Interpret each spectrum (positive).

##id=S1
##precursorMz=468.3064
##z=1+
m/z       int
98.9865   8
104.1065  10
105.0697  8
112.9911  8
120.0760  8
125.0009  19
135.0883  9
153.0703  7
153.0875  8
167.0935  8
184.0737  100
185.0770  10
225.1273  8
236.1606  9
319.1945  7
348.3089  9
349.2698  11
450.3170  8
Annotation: Level 3: LPC 14:0 | C22H46NO7P | [M+H]+. RT = 6.1 min.
Peaks:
104.1065: C5H14NO+
105.0697: C8H9+
153.0703: C12H9+
184.0737: C5H15NO4P+
225.1273: C16H17O+
348.3089: C19H42NO4+

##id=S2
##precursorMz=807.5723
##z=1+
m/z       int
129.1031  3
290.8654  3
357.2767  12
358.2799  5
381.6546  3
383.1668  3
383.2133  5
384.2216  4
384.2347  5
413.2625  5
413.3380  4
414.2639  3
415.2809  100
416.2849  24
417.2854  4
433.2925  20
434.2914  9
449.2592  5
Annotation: Ion formula C48H80NaO8+; adduct and structure open. Likely class: Steroids and steroid derivatives. Estimated probability 0.97. RT = 6.3 min.
Peaks:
413.3380: C26H46NaO2+
415.2809: C24H40NaO4+

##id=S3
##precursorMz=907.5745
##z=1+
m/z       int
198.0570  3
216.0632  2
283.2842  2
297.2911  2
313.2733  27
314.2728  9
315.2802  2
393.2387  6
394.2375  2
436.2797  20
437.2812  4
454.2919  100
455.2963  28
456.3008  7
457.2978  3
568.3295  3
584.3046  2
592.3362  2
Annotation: Ion formula C42H89N2O14P2+; adduct and structure open. Likely class: Glycerophospholipids. Estimated probability 1.00. RT = 6.8 min.
Peaks:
313.2733: C19H37O3+
436.2797: C21H43NO6P+
454.2919: C21H45NO7P+

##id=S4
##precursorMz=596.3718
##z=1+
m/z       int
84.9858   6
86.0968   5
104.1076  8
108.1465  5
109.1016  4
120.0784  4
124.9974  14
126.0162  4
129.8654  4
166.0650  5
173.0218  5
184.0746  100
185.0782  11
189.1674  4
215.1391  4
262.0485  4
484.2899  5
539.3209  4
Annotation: lysophosphatidylcholine; LPC 24:6; C32H54NO7P; [M+H]+. RT = 6.9 min.
Peaks:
86.0968: C5H12N+
104.1076: C5H14NO+
109.1016: C8H13+
166.0650: C12H8N+
173.0218: C3H10O6P+
184.0746: C12H10NO+

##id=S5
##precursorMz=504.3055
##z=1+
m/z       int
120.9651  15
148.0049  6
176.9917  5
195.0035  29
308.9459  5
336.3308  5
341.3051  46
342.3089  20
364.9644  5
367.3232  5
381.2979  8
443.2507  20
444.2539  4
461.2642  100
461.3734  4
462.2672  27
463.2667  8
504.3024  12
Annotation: C23H48NO7P, [M+Na]+: LPE 18:0 or an isomer (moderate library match). The spectrum gives chain length, not branching or attachment site. Class: lysophosphatidylethanolamine. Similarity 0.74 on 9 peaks. RT = 7.4 min.
Peaks:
176.9917: C3H7NaO5P+
195.0035: C3H9NaO6P+
341.3051: C21H41O3+
381.2979: C21H42NaO4+
443.2507: C21H41NaO6P+
461.2642: C21H43NaO7P+
504.3024: precursor

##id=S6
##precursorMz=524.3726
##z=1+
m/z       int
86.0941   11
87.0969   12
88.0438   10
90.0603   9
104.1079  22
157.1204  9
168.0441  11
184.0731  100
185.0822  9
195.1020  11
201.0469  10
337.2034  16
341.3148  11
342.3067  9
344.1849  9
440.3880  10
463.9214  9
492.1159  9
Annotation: [M+H]+ of LPC 18:0, C26H54NO7P (rule-based lipid annotation). RT = 8.2 min.
Peaks:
104.1079: C5H14NO+
184.0731: C5H15NO4P+
195.1020: C11H15O3+
344.1849: C13H31NO7P+

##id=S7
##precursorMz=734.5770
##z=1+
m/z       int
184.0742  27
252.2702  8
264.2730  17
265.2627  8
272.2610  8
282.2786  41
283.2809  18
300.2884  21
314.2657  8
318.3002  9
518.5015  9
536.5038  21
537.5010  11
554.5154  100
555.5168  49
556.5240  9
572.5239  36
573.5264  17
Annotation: C40H80NO10+; most likely C40H79NO10 as [M+H]+. No structure assigned. Likely class: Sphingolipids. Estimated probability 0.98. RT = 10.2 min.
Peaks:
282.2786: C18H36NO+
300.2884: C18H38NO2+
318.3002: C18H40NO3+
536.5038: C34H66NO3+
537.5010: C38H65O+
554.5154: C34H68NO4+
572.5239: C34H70NO5+

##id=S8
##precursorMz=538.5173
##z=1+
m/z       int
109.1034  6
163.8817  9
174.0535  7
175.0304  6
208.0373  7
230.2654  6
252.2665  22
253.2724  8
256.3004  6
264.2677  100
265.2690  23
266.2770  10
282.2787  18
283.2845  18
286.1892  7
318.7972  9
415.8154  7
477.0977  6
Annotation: Lipid: Cer 18:1;O2/16:0 (C34H67NO3, [M+H]+). Double-bond positions are not determined. RT = 12.7 min.
Peaks:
256.3004: C17H38N+
264.2677: C18H34N+
282.2787: C18H36NO+

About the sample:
Species: Mus musculus
MS platform: maXis
Study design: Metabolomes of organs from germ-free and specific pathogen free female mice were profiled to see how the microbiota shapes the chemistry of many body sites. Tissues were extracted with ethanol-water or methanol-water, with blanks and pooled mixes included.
Sex: female
Health: healthy
Method: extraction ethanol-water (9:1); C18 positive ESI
Extract: ethanol-water (9:1)
Genotype: specific pathogen free
Study: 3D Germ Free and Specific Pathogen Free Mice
